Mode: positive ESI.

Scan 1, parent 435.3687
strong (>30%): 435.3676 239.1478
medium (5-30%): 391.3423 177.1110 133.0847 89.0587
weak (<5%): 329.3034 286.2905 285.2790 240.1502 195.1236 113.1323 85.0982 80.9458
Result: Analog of Laureth-5 (CCCCCCCCCCCCOCCOCCOCCOCCOCCO); mass difference +28.0313, +C2H4. So [M+H]+ of C24H50O6. The formula is firmer than the structure. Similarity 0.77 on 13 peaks. Elutes at 7.4 min.
Peak assignments: 113.1323 C8H17+; 195.1236 C8H19O5+; 239.1478 C10H23O6+; 435.3676 precursor

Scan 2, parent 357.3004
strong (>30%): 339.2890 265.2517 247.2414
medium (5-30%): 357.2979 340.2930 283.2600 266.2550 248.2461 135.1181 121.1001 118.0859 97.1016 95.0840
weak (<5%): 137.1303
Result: C21H40O4, [M+H]+: MG 18:1 or an isomer (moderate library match). Double-bond position and branching are not determined. (monoacylglycerol). Elutes at 7.4 min.
Peak assignments: 95.0840 C7H11+; 97.1016 C7H13+; 121.1001 C9H13+; 135.1181 C10H15+; 247.2414 C18H31+; 265.2517 C18H33O+; 283.2600 C18H35O2+; 339.2890 C21H39O3+; 357.2979 precursor

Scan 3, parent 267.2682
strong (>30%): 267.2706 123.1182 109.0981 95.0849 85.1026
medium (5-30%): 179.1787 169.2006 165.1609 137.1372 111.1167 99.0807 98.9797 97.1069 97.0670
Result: C18H35O+; most likely C18H34O as [M+H]+. No structure assigned. Elutes at 8.2 min.
Peak assignments: 85.1026 C6H13+; 95.0849 C7H11+; 99.0807 C6H11O+; 111.1167 C8H15+; 123.1182 C9H15+; 179.1787 C13H23+; 267.2706 precursor

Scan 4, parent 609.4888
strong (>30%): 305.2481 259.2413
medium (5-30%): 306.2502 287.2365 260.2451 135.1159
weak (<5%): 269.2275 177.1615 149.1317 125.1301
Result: Ion formula C40H65O4+; adduct and structure open. Elutes at 7.4 min.
Structure candidates for C20H32O2 [2M+H]+, most likely first: 8(14)-Abietenic acid, CC(C)C1C=C2CCC3C(C)(C(=O)O)CCCC3(C)C2CC1: 0.30; Dihydroisopimaric acid, CCC1(C)CCC2C(=CCC3C(C)(C(=O)O)CCCC23C)C1: 0.11; CC(C)C1CCC2(C)C(CCC3C4(C)CCCC32OC4=O)C1: 0.07; other: 0.52
Peak assignments: 135.1159 C10H15+; 259.2413 C19H31+; 287.2365 C20H31O+; 305.2481 C20H33O2+

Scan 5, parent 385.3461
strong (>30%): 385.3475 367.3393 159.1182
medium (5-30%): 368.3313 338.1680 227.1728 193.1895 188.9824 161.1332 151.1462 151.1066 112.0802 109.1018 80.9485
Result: Ion formula C27H45O+; adduct and structure open. Likely class: Steroids and steroid derivatives. Elutes at 8.0 min.
Peak assignments: 109.1018 C8H13+; 151.1462 C11H19+; 159.1182 C12H15+; 161.1332 C12H17+; 367.3393 C27H43+; 385.3475 precursor

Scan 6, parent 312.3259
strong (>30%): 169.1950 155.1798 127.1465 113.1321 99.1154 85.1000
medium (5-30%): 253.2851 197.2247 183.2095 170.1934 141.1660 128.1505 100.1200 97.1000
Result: Ion formula C20H42NO+; adduct and structure open. Elutes at 8.6 min.
Peak assignments: 85.1000 C6H13+; 97.1000 C7H13+; 99.1154 C7H15+; 113.1321 C8H17+; 127.1465 C9H19+; 155.1798 C11H23+; 169.1950 C12H25+; 183.2095 C13H27+; 197.2247 C14H29+

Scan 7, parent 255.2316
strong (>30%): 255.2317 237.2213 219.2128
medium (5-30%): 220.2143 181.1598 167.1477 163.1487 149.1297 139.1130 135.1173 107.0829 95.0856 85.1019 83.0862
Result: Ion formula C16H31O2+; adduct and structure open. Elutes at 7.2 min.
Peak assignments: 83.0862 C6H11+; 85.1019 C6H13+; 95.0856 C7H11+; 135.1173 C10H15+; 139.1130 C9H15O+; 181.1598 C12H21O+; 219.2128 C16H27+; 237.2213 C16H29O+; 255.2317 precursor

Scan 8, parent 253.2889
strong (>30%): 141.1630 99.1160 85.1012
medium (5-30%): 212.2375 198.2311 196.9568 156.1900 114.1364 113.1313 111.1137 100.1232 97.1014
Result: Ion formula C18H37+; adduct and structure open. Elutes at 8.6 min.
Peak assignments: 85.1012 C6H13+; 97.1014 C7H13+; 99.1160 C7H15+; 113.1313 C8H17+; 141.1630 C10H21+

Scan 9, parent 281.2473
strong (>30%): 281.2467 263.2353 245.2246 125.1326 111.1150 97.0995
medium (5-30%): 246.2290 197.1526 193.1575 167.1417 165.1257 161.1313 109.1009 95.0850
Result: C18H33O2+; most likely C18H32O2 as [M+H]+. No structure assigned. Elutes at 7.3 min.
Peak assignments: 95.0850 C7H11+; 97.0995 C7H13+; 109.1009 C8H13+; 111.1150 C8H15+; 125.1326 C9H17+; 165.1257 C11H17O+; 167.1417 C11H19O+; 193.1575 C13H21O+; 197.1526 C12H21O2+; 245.2246 C18H29+; 263.2353 C18H31O+; 281.2467 precursor

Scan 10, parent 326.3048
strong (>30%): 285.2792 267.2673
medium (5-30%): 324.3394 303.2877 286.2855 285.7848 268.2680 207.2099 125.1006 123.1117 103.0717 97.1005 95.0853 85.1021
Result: Ion formula C20H40NO2+; adduct and structure open. Elutes at 8.2 min.
Peak assignments: 85.1021 C6H13+; 95.0853 C7H11+; 97.1005 C7H13+; 207.2099 C15H27+; 267.2673 C18H35O+; 285.2792 C18H37O2+

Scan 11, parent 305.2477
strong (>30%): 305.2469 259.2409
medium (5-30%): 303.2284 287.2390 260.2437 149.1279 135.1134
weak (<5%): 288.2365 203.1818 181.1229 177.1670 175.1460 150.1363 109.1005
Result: C20H33O2+; most likely C20H32O2 as [M+H]+. No structure assigned. Elutes at 7.3 min.
Structure candidates for C20H32O2 [M+H]+, most likely first: 8-Abietenic acid, CC(C)C1CCC2=C(CCC3C(C)(C(=O)O)CCCC23C)C1: 0.23; Dihydroisopimaric acid, CCC1(C)CCC2C(=CCC3C(C)(C(=O)O)CCCC23C)C1: 0.07; other: 0.70
Peak assignments: 109.1005 C8H13+; 175.1460 C13H19+; 181.1229 C11H17O2+; 259.2409 C19H31+; 287.2390 C20H31O+; 305.2469 precursor

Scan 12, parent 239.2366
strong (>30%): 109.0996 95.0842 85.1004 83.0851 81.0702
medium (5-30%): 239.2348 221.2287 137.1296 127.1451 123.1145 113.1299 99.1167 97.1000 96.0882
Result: Ion formula C16H31O+; adduct and structure open. Likely class: Fatty Acyls. Elutes at 7.6 min.
Peak assignments: 81.0702 C6H9+; 83.0851 C6H11+; 85.1004 C6H13+; 95.0842 C7H11+; 97.1000 C7H13+; 99.1167 C7H15+; 109.0996 C8H13+; 221.2287 C16H29+; 239.2348 precursor

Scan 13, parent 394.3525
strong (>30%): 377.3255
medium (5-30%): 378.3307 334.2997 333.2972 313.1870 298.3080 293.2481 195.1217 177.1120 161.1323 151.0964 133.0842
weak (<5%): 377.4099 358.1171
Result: C21H48NO5+; most likely C21H44O5 as [M+NH4]+. No structure assigned. Likely class: Organooxygen compounds. Elutes at 7.1 min.
Structure candidates for C21H44O5 [M+NH4]+, most likely first: 2-[2-[2-(2-tridecoxyethoxy)ethoxy]ethoxy]ethanol, CCCCCCCCCCCCCOCCOCCOCCOCCO: 0.24; 2-[2-[2-[2-(11-methyldodecoxy)ethoxy]ethoxy]ethoxy]ethanol, CC(C)CCCCCCCCCCOCCOCCOCCOCCO: 0.10; CCCCCCCCCC(C)CCOCCOCCOCCOCCO (in silico): 0.03; other: 0.63
Peak assignments: 151.0964 C6H15O4+; 161.1323 C12H17+; 195.1217 C8H19O5+; 298.3080 C19H40NO+; 333.2972 C19H41O4+; 377.3255 C21H45O5+

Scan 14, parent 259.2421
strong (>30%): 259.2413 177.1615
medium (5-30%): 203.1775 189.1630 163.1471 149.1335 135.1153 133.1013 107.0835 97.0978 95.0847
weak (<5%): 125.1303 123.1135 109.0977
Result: Ion formula C19H31+; adduct and structure open. Elutes at 7.3 min.
Peak assignments: 95.0847 C7H11+; 133.1013 C10H13+; 135.1153 C10H15+; 149.1335 C11H17+; 163.1471 C12H19+; 177.1615 C13H21+; 189.1630 C14H21+; 203.1775 C15H23+; 259.2413 precursor

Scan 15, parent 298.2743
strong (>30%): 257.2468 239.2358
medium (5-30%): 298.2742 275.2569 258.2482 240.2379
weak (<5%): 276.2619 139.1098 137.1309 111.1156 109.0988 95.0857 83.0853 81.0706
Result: Ion formula C18H36NO2+; adduct and structure open. Elutes at 7.6 min.
Peak assignments: 95.0857 C7H11+; 239.2358 C16H31O+; 257.2468 C16H33O2+; 298.2742 precursor

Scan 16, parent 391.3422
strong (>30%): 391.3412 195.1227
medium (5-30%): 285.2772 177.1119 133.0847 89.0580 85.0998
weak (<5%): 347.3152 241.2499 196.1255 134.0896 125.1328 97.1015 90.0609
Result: C22H47O5+; most likely C22H46O5 as [M+H]+. No structure assigned. Likely class: Organooxygen compounds. Elutes at 7.4 min.
Structure candidates for C22H46O5 [M+H]+, most likely first: 2-[2-[2-(2-tetradecoxyethoxy)ethoxy]ethoxy]ethanol, CCCCCCCCCCCCCCOCCOCCOCCOCCO: 0.48; other: 0.52
Peak assignments: 85.0998 C6H13+; 125.1328 C9H17+; 195.1227 C8H19O5+; 241.2499 C16H33O+; 285.2772 C18H37O2+; 347.3152 C20H43O4+; 391.3412 precursor

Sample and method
Organism: Homo sapiens
MS platform: maXis
Study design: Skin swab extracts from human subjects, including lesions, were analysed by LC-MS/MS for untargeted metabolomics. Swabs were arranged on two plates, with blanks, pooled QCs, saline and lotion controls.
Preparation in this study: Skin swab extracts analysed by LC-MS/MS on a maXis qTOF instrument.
Material: skin swab extract
Dataset: skin swabs
Tags: skin swabs, lesions
